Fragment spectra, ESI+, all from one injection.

Scan(Title=1, Precursor=281.1015, ChargeState="1+", mz_values=[183.0650, 263.0911, 160.0880, 185.0596, 281.1039, 201.0907, 157.0645, 231.0648, 217.0856, 184.0712], intensity_values=[100, 79, 23, 20, 13, 12, 11, 11, 9, 9], ion=["C9H11O4+ loss of C5H6O2", "C14H15O5+ loss of H2O", "C11H12O+•", "C12H9O2+ loss of C2H8O4", "C14H17O6+ precursor", "C13H13O2+ loss of CH4O4", "C11H9O+", "C13H11O4+ loss of CH6O2", "C13H13O3+ loss of CH2O2 + H2O", ""])
Assignment: Ion C14H17O6+, likely [M+H]+ of C14H16O6; structure open. RT = 3.3 min

Scan(Title=2, Precursor=269.1378, ChargeState="1+", mz_values=[209.1169, 139.0388, 233.0806, 177.0886, 163.0726, 251.1276, 83.0490, 221.0806, 207.1004, 205.0852], intensity_values=[100, 67, 55, 46, 38, 23, 22, 18, 18, 16], ion=["C12H17O3+ loss of C2H4O2", "C7H7O3+", "", "", "", "C14H19O4+ loss of H2O", "C5H7O+", "C12H13O4+ loss of C2H8O", "C12H15O3+ loss of C2H6O2", "C12H13O3+ loss of C2H8O2"])
Assignment: Ion C14H21O5+, likely [M+H]+ of C14H20O5; structure open. RT = 3.3 min

Scan(Title=3, Precursor=151.0753, ChargeState="1+", mz_values=[151.0749, 123.0803, 110.0599, 91.0541, 133.0647, 105.0698, 119.0490, 93.0698, 108.0568, 95.0491], intensity_values=[100, 26, 24, 23, 13, 13, 12, 9, 7, 7], ion=["C9H11O2+ precursor", "C8H11O+ loss of CO", "", "C7H7+ loss of C2H4O2", "C9H9O+ loss of H2O", "C8H9+ loss of CH2O2", "C8H7O+ loss of CH4O", "C7H9+ loss of C2H2O2", "C7H8O+•", "C6H7O+ loss of C3H4O"])
Assignment: Ion formula C9H11O2+; adduct and structure open. RT = 3.3 min

Scan(Title=4, Precursor=223.0961, ChargeState="1+", mz_values=[205.0856, 177.0907, 125.0595, 99.0439, 107.0854, 163.1479, 223.0965, 191.0700, 181.0856, 167.1064], intensity_values=[100, 46, 40, 31, 22, 20, 20, 19, 13, 10], ion=["C12H13O3+ loss of H2O", "C11H13O2+ loss of CH2O2", "C7H9O2+ loss of C5H6O2", "C5H7O2+", "C8H11+", "", "C12H15O4+ precursor", "C11H11O3+ loss of CH4O", "C10H13O3+ loss of C2H2O", "C10H15O2+ loss of C2O2"])
Assignment: Ion C12H15O4+, likely [M+H]+ of C12H14O4; structure open. RT = 3.4 min.
Structure candidates for C12H14O4 [M+H]+, most likely first: 0.05 2-ethyl-2,7-dihydroxy-5-methyl-3H-chromen-4-one, CCC1(O)CC(=O)c2c(C)cc(O)cc2O1; 0.04 3-[(2R)-2,5-dimethyl-1,3-benzodioxol-2-yl]propanoic acid, Cc1ccc2c(c1)OC(C)(CCC(=O)O)O2; 0.03 1-(2,4,6-trihydroxy-3-prop-1-en-2-ylphenyl)propan-1-one, C=C(C)c1c(O)cc(O)c(C(=O)CC)c1O; 0.88 not listed

Scan(Title=5, Precursor=227.0911, ChargeState="1+", mz_values=[167.0700, 227.0912, 125.0596, 139.0752, 185.0807, 168.0734, 153.0544], intensity_values=[100, 43, 34, 9, 7, 5, 5], ion=["C9H11O3+ loss of C2H4O2", "C11H15O5+ precursor", "C7H9O2+", "C8H11O2+ loss of C3H4O3", "C9H13O4+ loss of C2H2O", "", "C8H9O3+ loss of C3H6O2"])
Assignment: Ion C11H15O5+, likely [M+H]+ of C11H14O5; structure open. RT = 3.4 min

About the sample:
Species: Alternaria
Acquired on: Q Exactive
Sample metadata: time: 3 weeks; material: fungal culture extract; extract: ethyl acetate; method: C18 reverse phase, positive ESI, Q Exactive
Project: Chemical and Genetic Fungal Diversity
